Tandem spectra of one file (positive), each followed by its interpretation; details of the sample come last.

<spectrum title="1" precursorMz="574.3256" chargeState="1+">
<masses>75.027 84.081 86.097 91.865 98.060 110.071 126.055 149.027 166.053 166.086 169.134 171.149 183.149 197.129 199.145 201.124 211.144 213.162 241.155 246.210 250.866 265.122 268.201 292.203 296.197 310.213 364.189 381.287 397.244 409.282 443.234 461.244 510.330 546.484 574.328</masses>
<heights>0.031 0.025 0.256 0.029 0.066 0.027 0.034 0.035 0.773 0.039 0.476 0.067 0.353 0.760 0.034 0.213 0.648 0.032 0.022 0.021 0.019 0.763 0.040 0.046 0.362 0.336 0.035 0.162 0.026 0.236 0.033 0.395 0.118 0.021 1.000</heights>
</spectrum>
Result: Ion C26H48N5O7S+, likely [M+H]+ of C26H47N5O7S; structure open. Class: Polypeptides. (p = 0.99). Retention time: 3.5 min.
Fragment ions: m/z 574.328 C26H48N5O7S+ (precursor); m/z 461.244 C20H37N4O6S+; m/z 409.282 C21H37N4O4+; m/z 310.213 C16H28N3O3+; m/z 296.197 C15H26N3O3+; m/z 292.203 C16H26N3O2+; m/z 268.201 C14H26N3O2+; m/z 211.144 C11H19N2O2+; m/z 201.124 C9H17N2O3+; m/z 199.145 C10H19N2O2+; m/z 197.129 C10H17N2O2+; m/z 183.149 C10H19N2O+; m/z 171.149 C9H19N2O+; m/z 169.134 C9H17N2O+; m/z 166.086 C9H12NO2+; m/z 166.053 C5H12NO3S+; m/z 149.027 C5H9O3S+; m/z 126.055 C6H8NO2+; m/z 98.060 C5H8NO+; m/z 86.097 C5H12N+

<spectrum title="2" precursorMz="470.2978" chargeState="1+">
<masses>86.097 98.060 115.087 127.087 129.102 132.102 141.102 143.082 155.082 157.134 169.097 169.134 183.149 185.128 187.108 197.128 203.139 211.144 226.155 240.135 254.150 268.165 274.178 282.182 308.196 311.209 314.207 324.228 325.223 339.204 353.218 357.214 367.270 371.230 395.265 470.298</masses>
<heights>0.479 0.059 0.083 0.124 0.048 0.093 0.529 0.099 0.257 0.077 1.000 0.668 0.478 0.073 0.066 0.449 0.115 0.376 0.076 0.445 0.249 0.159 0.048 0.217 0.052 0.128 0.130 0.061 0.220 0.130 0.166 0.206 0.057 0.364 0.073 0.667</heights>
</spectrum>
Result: Ion C22H40N5O6+, likely [M+H]+ of C22H39N5O6; structure open. Class: Polypeptides. (p = 0.93). Retention time: 3.5 min.
Fragment ions: m/z 470.298 C22H40N5O6+ (precursor); m/z 395.265 C20H35N4O4+; m/z 371.230 C17H31N4O5+; m/z 367.270 C19H35N4O3+; m/z 357.214 C16H29N4O5+; m/z 353.218 C17H29N4O4+; m/z 339.204 C16H27N4O4+; m/z 325.223 C16H29N4O3+; m/z 324.228 C17H30N3O3+; m/z 314.207 C15H28N3O4+; m/z 311.209 C15H27N4O3+; m/z 308.196 C16H26N3O3+; m/z 282.182 C14H24N3O3+; m/z 268.165 C13H22N3O3+; m/z 254.150 C12H20N3O3+; m/z 240.135 C11H18N3O3+; m/z 226.155 C11H20N3O2+; m/z 211.144 C11H19N2O2+; m/z 203.139 C9H19N2O3+; m/z 197.128 C10H17N2O2+; m/z 187.108 C8H15N2O3+; m/z 185.128 C9H17N2O2+; m/z 183.149 C10H19N2O+; m/z 169.134 C9H17N2O+; m/z 169.097 C8H13N2O2+; m/z 157.134 C8H17N2O+; m/z 155.082 C7H11N2O2+; m/z 143.082 C6H11N2O2+; m/z 141.102 C7H13N2O+; m/z 132.102 C6H14NO2+; m/z 129.102 C6H13N2O+; m/z 127.087 C6H11N2O+; m/z 115.087 C5H11N2O+; m/z 98.060 C5H8NO+; m/z 86.097 C5H12N+

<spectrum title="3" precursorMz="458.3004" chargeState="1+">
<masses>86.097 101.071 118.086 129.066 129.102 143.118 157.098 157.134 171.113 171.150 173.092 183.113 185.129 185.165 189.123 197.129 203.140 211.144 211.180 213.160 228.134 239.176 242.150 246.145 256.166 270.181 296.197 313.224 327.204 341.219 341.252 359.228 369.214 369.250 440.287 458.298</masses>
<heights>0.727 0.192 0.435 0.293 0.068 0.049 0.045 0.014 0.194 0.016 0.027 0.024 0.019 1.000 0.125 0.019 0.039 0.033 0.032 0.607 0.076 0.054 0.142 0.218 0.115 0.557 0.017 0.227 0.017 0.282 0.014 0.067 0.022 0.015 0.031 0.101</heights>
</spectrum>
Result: Ion C21H40N5O6+, likely [M+H]+ of C21H39N5O6; structure open. (p = 0.97). Retention time: 3.5 min.
Fragment ions: m/z 458.298 C21H40N5O6+ (precursor); m/z 359.228 C16H31N4O5+; m/z 341.219 C16H29N4O4+; m/z 313.224 C15H29N4O3+; m/z 270.181 C13H24N3O3+; m/z 256.166 C12H22N3O3+; m/z 246.145 C10H20N3O4+; m/z 242.150 C11H20N3O3+; m/z 239.176 C13H23N2O2+; m/z 228.134 C10H18N3O3+; m/z 213.160 C11H21N2O2+; m/z 189.123 C8H17N2O3+; m/z 185.165 C10H21N2O+; m/z 171.113 C8H15N2O2+; m/z 157.098 C7H13N2O2+; m/z 143.118 C7H15N2O+; m/z 129.102 C6H13N2O+; m/z 129.066 C5H9N2O2+; m/z 118.086 C5H12NO2+; m/z 101.071 C4H9N2O+; m/z 86.097 C5H12N+

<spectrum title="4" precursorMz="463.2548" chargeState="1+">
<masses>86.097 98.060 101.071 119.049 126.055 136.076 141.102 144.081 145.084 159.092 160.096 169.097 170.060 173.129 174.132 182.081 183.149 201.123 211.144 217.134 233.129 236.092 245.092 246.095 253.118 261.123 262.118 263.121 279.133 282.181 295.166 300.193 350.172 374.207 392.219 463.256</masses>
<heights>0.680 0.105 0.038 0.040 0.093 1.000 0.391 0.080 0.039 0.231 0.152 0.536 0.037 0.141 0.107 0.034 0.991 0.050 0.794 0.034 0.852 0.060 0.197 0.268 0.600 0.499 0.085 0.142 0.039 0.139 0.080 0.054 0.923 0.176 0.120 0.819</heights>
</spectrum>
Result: Ion C23H35N4O6+, likely [M+H]+ of C23H34N4O6; structure open. (p = 0.99). Retention time: 3.5 min.
Fragment ions: m/z 463.256 C23H35N4O6+ (precursor); m/z 392.219 C20H30N3O5+; m/z 374.207 C20H28N3O4+; m/z 350.172 C17H24N3O5+; m/z 295.166 C15H23N2O4+; m/z 282.181 C14H24N3O3+; m/z 262.118 C13H16N3O3+; m/z 261.123 C14H17N2O3+; m/z 253.118 C12H17N2O4+; m/z 246.095 C8H14N4O5+•; m/z 245.092 C13H13N2O3+; m/z 236.092 C12H14NO4+; m/z 233.129 C13H17N2O2+; m/z 211.144 C11H19N2O2+; m/z 201.123 C9H17N2O3+; m/z 183.149 C10H19N2O+; m/z 173.129 C8H17N2O2+; m/z 169.097 C8H13N2O2+; m/z 159.092 C10H11N2+; m/z 144.081 C10H10N+; m/z 141.102 C7H13N2O+; m/z 136.076 C8H10NO+; m/z 126.055 C6H8NO2+; m/z 119.049 C8H7O+; m/z 98.060 C5H8NO+; m/z 86.097 C5H12N+

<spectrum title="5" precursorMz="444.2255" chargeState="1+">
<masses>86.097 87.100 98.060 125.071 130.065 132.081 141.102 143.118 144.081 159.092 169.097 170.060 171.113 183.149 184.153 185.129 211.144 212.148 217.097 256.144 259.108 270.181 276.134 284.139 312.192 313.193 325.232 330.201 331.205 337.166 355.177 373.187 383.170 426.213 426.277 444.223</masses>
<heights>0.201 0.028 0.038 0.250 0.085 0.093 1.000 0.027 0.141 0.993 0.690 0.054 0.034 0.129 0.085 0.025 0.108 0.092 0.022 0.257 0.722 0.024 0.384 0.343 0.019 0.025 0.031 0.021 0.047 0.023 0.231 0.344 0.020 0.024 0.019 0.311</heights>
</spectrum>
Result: Ion C22H30N5O5+, likely [M+H]+ of C22H29N5O5; structure open. Class: Polypeptides. (p = 0.99). Retention time: 3.5 min.
Ranked candidates for C22H29N5O5 [M+H]+: CC(N)C(=O)N1CCCC1C(=O)NC(Cc1c[nH]c2ccccc12)C(=O)NC(C)C(=O)O (in silico): 21%; not listed: 79%
Fragment ions: m/z 444.223 C22H30N5O5+ (precursor); m/z 373.187 C19H25N4O4+; m/z 355.177 C19H23N4O3+; m/z 284.139 C16H18N3O2+; m/z 276.134 C14H18N3O3+; m/z 259.108 C14H15N2O3+; m/z 256.144 C15H18N3O+; m/z 211.144 C11H19N2O2+; m/z 183.149 C10H19N2O+; m/z 170.060 C11H8NO+; m/z 169.097 C8H13N2O2+; m/z 159.092 C10H11N2+; m/z 144.081 C10H10N+; m/z 141.102 C7H13N2O+; m/z 132.081 C9H10N+; m/z 130.065 C9H8N+; m/z 125.071 C6H9N2O+; m/z 86.097 C5H12N+

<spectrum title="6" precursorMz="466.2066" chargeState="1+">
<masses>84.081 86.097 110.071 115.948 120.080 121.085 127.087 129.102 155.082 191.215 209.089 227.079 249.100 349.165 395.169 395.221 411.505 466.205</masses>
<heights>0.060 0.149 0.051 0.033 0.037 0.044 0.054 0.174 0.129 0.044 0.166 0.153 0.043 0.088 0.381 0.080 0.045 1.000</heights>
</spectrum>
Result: Ion C22H29N5NaO5+, likely [M+Na]+ of C22H29N5O5; structure open. Class: Polypeptides. Another ion of the same compound would help confirm this. (p = 0.92). Retention time: 3.5 min.
Fragment ions: m/z 466.205 C22H29N5NaO5+ (precursor); m/z 395.169 C19H24N4NaO4+; m/z 249.100 C14H14N2NaO+; m/z 209.089 C8H14N2NaO3+; m/z 155.082 C7H11N2O2+; m/z 129.102 C6H13N2O+; m/z 127.087 C6H11N2O+; m/z 120.080 C8H10N+; m/z 110.071 C5H8N3+; m/z 86.097 C5H12N+; m/z 84.081 C5H10N+

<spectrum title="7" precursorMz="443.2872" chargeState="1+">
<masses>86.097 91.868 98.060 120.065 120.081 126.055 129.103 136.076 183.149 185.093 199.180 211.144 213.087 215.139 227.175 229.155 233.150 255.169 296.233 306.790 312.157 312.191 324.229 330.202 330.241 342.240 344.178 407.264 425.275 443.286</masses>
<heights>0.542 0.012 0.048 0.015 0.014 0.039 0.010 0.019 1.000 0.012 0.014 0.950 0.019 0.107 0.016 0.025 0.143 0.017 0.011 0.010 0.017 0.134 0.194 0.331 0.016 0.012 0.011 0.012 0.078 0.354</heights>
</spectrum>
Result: Ion C21H39N4O6+, likely [M+H]+ of C21H38N4O6; structure open. (p = 0.99). Retention time: 3.5 min.
Ranked candidates for C21H38N4O6 [M+H]+: CC(C)CC(N)C(=O)N1CCCC1C(=O)NC(CC(C)C)C(=O)NC(C(=O)O)C(C)O (in silico): 4%; CCC(C)C(N)C(=O)N1CCCC1C(=O)NC(C(=O)NC(C(=O)O)C(C)O)C(C)CC (in silico): 3%; CCC(C)C(N)C(=O)N1CCCC1C(=O)NC(CC(C)C)C(=O)NC(C(=O)O)C(C)O (in silico): 3%; not listed: 90%
Fragment ions: m/z 443.286 C21H39N4O6+ (precursor); m/z 425.275 C21H37N4O5+; m/z 330.202 C15H28N3O5+; m/z 324.229 C17H30N3O3+; m/z 312.191 C15H26N3O4+; m/z 233.150 C10H21N2O4+; m/z 215.139 C10H19N2O3+; m/z 211.144 C11H19N2O2+; m/z 183.149 C10H19N2O+; m/z 98.060 C5H8NO+; m/z 86.097 C5H12N+

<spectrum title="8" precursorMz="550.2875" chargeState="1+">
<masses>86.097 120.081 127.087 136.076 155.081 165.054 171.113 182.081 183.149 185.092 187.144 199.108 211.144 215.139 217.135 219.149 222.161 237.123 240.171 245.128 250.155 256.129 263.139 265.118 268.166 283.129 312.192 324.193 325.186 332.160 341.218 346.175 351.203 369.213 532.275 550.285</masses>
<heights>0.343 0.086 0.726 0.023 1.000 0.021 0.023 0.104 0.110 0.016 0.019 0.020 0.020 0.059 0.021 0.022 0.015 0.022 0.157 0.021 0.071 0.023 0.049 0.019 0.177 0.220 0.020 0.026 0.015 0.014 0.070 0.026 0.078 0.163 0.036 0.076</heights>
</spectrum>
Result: Ion C26H40N5O8+, likely [M+H]+ of C26H39N5O8; structure open. Class: Polypeptides. (p = 1.00). Retention time: 3.5 min.
Fragment ions: m/z 550.285 C26H40N5O8+ (precursor); m/z 369.213 C17H29N4O5+; m/z 283.129 C13H19N2O5+; m/z 268.166 C13H22N3O3+; m/z 263.139 C14H19N2O3+; m/z 250.155 C13H20N3O2+; m/z 240.171 C12H22N3O2+; m/z 215.139 C10H19N2O3+; m/z 183.149 C10H19N2O+; m/z 182.081 C9H12NO3+; m/z 155.081 C7H11N2O2+; m/z 127.087 C6H11N2O+; m/z 120.081 C8H10N+; m/z 86.097 C5H12N+

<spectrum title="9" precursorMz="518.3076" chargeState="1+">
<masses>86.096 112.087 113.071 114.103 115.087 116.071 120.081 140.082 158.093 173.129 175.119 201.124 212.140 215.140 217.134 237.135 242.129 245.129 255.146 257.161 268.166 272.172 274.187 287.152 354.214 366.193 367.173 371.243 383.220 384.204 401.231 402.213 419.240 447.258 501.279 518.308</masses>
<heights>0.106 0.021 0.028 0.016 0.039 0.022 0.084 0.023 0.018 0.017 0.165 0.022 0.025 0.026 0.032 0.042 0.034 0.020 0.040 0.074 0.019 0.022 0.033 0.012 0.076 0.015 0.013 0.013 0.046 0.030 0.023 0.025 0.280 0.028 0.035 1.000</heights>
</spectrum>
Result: Ion C25H40N7O5+, likely [M+H]+ of C25H39N7O5; structure open. (p = 0.98). Retention time: 3.5 min.
Ranked candidates for C25H39N7O5 [M+H]+: CC(C)C(NC(=O)C(CCCNC(=N)N)NC(=O)C1CCCN1C(=O)C(N)Cc1ccccc1)C(=O)O (in silico): 14%; not listed: 86%
Fragment ions: m/z 518.308 C25H40N7O5+ (precursor); m/z 419.240 C20H31N6O4+; m/z 402.213 C20H28N5O4+; m/z 384.204 C20H26N5O3+; m/z 367.173 C15H23N6O5+; m/z 354.214 C16H28N5O4+; m/z 274.187 C11H24N5O3+; m/z 272.172 C11H22N5O3+; m/z 268.166 C13H22N3O3+; m/z 257.161 C11H21N4O3+; m/z 255.146 C11H19N4O3+; m/z 245.129 C14H17N2O2+; m/z 242.129 C14H16N3O+; m/z 237.135 C11H17N4O2+; m/z 217.134 C13H17N2O+; m/z 215.140 C10H19N2O3+; m/z 212.140 C10H18N3O2+; m/z 201.124 C9H17N2O3+; m/z 175.119 C6H15N4O2+; m/z 173.129 C8H17N2O2+; m/z 158.093 C6H12N3O2+; m/z 140.082 C6H10N3O+; m/z 120.081 C8H10N+; m/z 116.071 C5H10NO2+; m/z 115.087 C5H11N2O+; m/z 114.103 C5H12N3+; m/z 113.071 C5H9N2O+; m/z 112.087 C5H10N3+; m/z 86.096 C5H12N+

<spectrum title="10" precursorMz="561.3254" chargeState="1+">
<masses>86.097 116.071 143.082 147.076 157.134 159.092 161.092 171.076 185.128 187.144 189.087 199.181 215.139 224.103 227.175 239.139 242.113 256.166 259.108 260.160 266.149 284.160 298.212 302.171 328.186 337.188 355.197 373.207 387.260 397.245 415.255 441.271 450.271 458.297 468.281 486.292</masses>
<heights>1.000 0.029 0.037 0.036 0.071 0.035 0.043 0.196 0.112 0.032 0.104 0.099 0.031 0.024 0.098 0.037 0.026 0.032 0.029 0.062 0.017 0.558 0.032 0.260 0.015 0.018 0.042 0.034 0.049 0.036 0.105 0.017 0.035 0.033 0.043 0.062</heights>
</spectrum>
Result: Ion C24H45N6O9+, likely [M+H]+ of C24H44N6O9; structure open. (p = 0.99). Retention time: 3.6 min.
Fragment ions: m/z 486.292 C22H40N5O7+; m/z 468.281 C22H38N5O6+; m/z 415.255 C19H35N4O6+; m/z 387.260 C18H35N4O5+; m/z 302.171 C13H24N3O5+; m/z 284.160 C13H22N3O4+; m/z 260.160 C11H22N3O4+; m/z 227.175 C12H23N2O2+; m/z 199.181 C11H23N2O+; m/z 189.087 C7H13N2O4+; m/z 185.128 C9H17N2O2+; m/z 171.076 C7H11N2O3+; m/z 161.092 C6H13N2O3+; m/z 157.134 C8H17N2O+; m/z 86.097 C5H12N+

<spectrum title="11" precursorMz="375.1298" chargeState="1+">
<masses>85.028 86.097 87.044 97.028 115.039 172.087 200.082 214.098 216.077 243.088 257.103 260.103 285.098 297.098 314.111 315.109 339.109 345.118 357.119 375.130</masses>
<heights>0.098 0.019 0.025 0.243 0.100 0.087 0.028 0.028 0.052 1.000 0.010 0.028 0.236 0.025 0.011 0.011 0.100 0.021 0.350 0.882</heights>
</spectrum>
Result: Ion C17H19N4O6+, likely [M+H]+ of C17H18N4O6; structure open. (p = 0.99). Retention time: 3.6 min.
Ranked candidates for C17H18N4O6 [M+H]+: Cc1cc2nc3c(=O)[nH]c(=O)nc-3n(CC(O)C(O)C(=O)CO)c2cc1C: 30%; Cc1cc2nc3c(=O)[nH]c(=O)nc-3n(CC3OC(O)C(O)C3O)c2cc1C: 12%; not listed: 58%
Fragment ions: m/z 375.130 C17H19N4O6+ (precursor); m/z 357.119 C17H17N4O5+; m/z 339.109 C17H15N4O4+; m/z 285.098 C14H13N4O3+; m/z 243.088 C12H11N4O2+; m/z 216.077 C11H10N3O2+; m/z 172.087 C10H10N3+; m/z 115.039 C5H7O3+; m/z 97.028 C5H5O2+; m/z 85.028 C4H5O2+

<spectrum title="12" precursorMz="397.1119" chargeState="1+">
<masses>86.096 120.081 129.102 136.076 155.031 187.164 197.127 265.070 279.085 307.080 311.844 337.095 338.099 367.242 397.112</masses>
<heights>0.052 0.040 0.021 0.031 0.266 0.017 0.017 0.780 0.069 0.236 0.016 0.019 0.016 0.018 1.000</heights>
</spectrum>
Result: Ion C17H18N4NaO6+, likely [M+Na]+ of C17H18N4O6; structure open. Class: Pteridines and derivatives. (p = 0.94). Retention time: 3.6 min.
Ranked candidates for C17H18N4O6 [M+Na]+: Cc1cc2nc3c(=O)[nH]c(=O)nc-3n(CC(O)C(O)C(=O)CO)c2cc1C: 23%; not listed: 77%
Fragment ions: m/z 397.112 C17H18N4NaO6+ (precursor); m/z 307.080 C14H12N4NaO3+; m/z 265.070 C12H10N4NaO2+; m/z 155.031 C5H8NaO4+; m/z 120.081 C8H10N+; m/z 86.096 C5H12N+

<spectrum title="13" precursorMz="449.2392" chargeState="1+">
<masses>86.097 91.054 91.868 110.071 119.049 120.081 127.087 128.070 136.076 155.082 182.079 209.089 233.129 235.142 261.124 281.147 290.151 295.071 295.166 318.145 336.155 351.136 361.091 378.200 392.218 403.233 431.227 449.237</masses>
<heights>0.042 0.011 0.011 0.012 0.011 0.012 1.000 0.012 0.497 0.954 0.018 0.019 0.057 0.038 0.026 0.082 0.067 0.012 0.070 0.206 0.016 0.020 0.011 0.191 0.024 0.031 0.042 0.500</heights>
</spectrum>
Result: Ion C22H33N4O6+, likely [M+H]+ of C22H32N4O6; structure open. (p = 0.97). Retention time: 3.7 min.
Ranked candidates for C22H32N4O6 [M+H]+: CCC(C)C(NC(=O)C(Cc1ccc(O)cc1)NC(=O)C1CCCN1C(=O)CN)C(=O)O (in silico): 9%; CC(C)CC(NC(=O)C(Cc1ccc(O)cc1)NC(=O)C1CCCN1C(=O)CN)C(=O)O (in silico): 6%; not listed: 85%
Fragment ions: m/z 449.237 C22H33N4O6+ (precursor); m/z 431.227 C22H31N4O5+; m/z 318.145 C16H20N3O4+; m/z 295.166 C15H23N2O4+; m/z 290.151 C15H20N3O3+; m/z 281.147 C9H21N4O6+; m/z 233.129 C13H17N2O2+; m/z 155.082 C7H11N2O2+; m/z 136.076 C8H10NO+; m/z 127.087 C6H11N2O+; m/z 86.097 C5H12N+

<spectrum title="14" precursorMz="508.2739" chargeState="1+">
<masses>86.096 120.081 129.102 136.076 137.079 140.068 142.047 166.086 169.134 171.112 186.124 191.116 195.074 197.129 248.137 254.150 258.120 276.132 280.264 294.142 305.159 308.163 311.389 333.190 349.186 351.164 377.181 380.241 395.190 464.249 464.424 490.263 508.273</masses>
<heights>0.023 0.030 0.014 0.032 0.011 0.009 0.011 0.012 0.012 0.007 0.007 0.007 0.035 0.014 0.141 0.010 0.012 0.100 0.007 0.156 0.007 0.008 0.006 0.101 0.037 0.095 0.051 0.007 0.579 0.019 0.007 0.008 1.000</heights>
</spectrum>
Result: Ion C22H39N5NaO7+, likely [M+Na]+ of C22H39N5O7; structure open. (p = 0.99). Retention time: 3.7 min.
Fragment ions: m/z 508.273 C22H39N5NaO7+ (precursor); m/z 395.190 C16H28N4NaO6+; m/z 351.164 C14H24N4NaO5+; m/z 276.132 C12H19N3NaO3+; m/z 248.137 C11H19N3NaO2+; m/z 195.074 C7H12N2NaO3+; m/z 136.076 C8H10NO+; m/z 120.081 C8H10N+; m/z 86.096 C5H12N+

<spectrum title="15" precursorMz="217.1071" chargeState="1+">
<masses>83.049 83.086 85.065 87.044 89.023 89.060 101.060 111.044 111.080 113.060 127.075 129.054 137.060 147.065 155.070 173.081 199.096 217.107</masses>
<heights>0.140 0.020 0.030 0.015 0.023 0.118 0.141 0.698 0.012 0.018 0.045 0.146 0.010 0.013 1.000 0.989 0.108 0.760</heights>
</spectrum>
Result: The ion is C10H17O5+. (p = 0.99). Retention time: 3.7 min.
Fragment ions: m/z 217.107 C10H17O5+ (precursor); m/z 199.096 C10H15O4+; m/z 173.081 C8H13O4+; m/z 155.070 C8H11O3+; m/z 129.054 C6H9O3+; m/z 127.075 C7H11O2+; m/z 111.044 C6H7O2+; m/z 101.060 C5H9O2+; m/z 89.060 C4H9O2+; m/z 83.049 C5H7O+

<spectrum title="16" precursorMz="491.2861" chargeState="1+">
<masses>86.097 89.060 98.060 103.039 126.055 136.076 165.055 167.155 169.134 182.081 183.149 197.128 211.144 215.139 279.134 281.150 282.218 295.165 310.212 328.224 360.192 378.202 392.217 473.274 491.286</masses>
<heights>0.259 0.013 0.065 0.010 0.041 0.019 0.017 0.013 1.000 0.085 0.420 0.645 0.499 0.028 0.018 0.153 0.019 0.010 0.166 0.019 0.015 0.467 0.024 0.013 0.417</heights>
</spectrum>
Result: Ion C25H39N4O6+, likely [M+H]+ of C25H38N4O6; structure open. Class: Polypeptides. (p = 1.00). Retention time: 3.7 min.
Ranked candidates for C25H38N4O6 [M+H]+: CC(C)CC(N)C(=O)N1CCCC1C(=O)NC(C(=O)NC(Cc1ccc(O)cc1)C(=O)O)C(C)C (in silico): 6%; CCC(C)C(N)C(=O)N1CCCC1C(=O)NC(C(=O)NC(Cc1ccc(O)cc1)C(=O)O)C(C)C (in silico): 6%; not listed: 88%
Fragment ions: m/z 491.286 C25H39N4O6+ (precursor); m/z 378.202 C19H28N3O5+; m/z 310.212 C16H28N3O3+; m/z 281.150 C14H21N2O4+; m/z 211.144 C11H19N2O2+; m/z 197.128 C10H17N2O2+; m/z 183.149 C10H19N2O+; m/z 182.081 C9H12NO3+; m/z 169.134 C9H17N2O+; m/z 126.055 C6H8NO2+; m/z 98.060 C5H8NO+; m/z 86.097 C5H12N+

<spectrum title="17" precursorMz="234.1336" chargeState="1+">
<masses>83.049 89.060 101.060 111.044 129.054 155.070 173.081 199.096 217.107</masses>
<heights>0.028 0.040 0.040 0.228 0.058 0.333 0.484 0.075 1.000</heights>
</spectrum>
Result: The ion is C10H20NO5+. (p = 1.00). Retention time: 3.7 min.
Fragment ions: m/z 217.107 C10H17O5+; m/z 199.096 C10H15O4+; m/z 173.081 C8H13O4+; m/z 155.070 C8H11O3+; m/z 129.054 C6H9O3+; m/z 111.044 C6H7O2+

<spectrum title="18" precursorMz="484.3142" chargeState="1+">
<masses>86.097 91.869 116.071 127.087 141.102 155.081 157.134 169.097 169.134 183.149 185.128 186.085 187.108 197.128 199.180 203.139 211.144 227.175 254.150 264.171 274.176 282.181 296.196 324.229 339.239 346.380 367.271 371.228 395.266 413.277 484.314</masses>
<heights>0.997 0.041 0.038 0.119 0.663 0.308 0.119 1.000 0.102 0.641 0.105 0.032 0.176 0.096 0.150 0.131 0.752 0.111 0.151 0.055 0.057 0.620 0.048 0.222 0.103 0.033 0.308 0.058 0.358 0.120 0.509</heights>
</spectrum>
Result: Ion C23H42N5O6+, likely [M+H]+ of C23H41N5O6; structure open. Class: Polypeptides. (p = 0.94). Retention time: 3.8 min.
Fragment ions: m/z 484.314 C23H42N5O6+ (precursor); m/z 413.277 C20H37N4O5+; m/z 395.266 C20H35N4O4+; m/z 371.228 C17H31N4O5+; m/z 367.271 C19H35N4O3+; m/z 339.239 C17H31N4O3+; m/z 324.229 C17H30N3O3+; m/z 296.196 C15H26N3O3+; m/z 282.181 C14H24N3O3+; m/z 274.176 C12H24N3O4+; m/z 264.171 C14H22N3O2+; m/z 254.150 C12H20N3O3+; m/z 227.175 C12H23N2O2+; m/z 211.144 C11H19N2O2+; m/z 203.139 C9H19N2O3+; m/z 199.180 C11H23N2O+; m/z 197.128 C10H17N2O2+; m/z 187.108 C8H15N2O3+; m/z 185.128 C9H17N2O2+; m/z 183.149 C10H19N2O+; m/z 169.134 C9H17N2O+; m/z 169.097 C8H13N2O2+; m/z 157.134 C8H17N2O+; m/z 155.081 C7H11N2O2+; m/z 141.102 C7H13N2O+; m/z 127.087 C6H11N2O+; m/z 86.097 C5H12N+

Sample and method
Organism or sample type: Escherichia coli
Acquired on: Q Exactive
Preparation in this study: Extracts of bacterial cultures analysed by LC-MS/MS on a Q Exactive for feature-based molecular networking.
Sample: strain: Nissle
Project: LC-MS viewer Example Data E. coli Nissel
Tags: LC-MS viewer, Feature-based Molecular Networking, Metabolomics, Test Data, KO Mutant, E. coli Nissel
Repository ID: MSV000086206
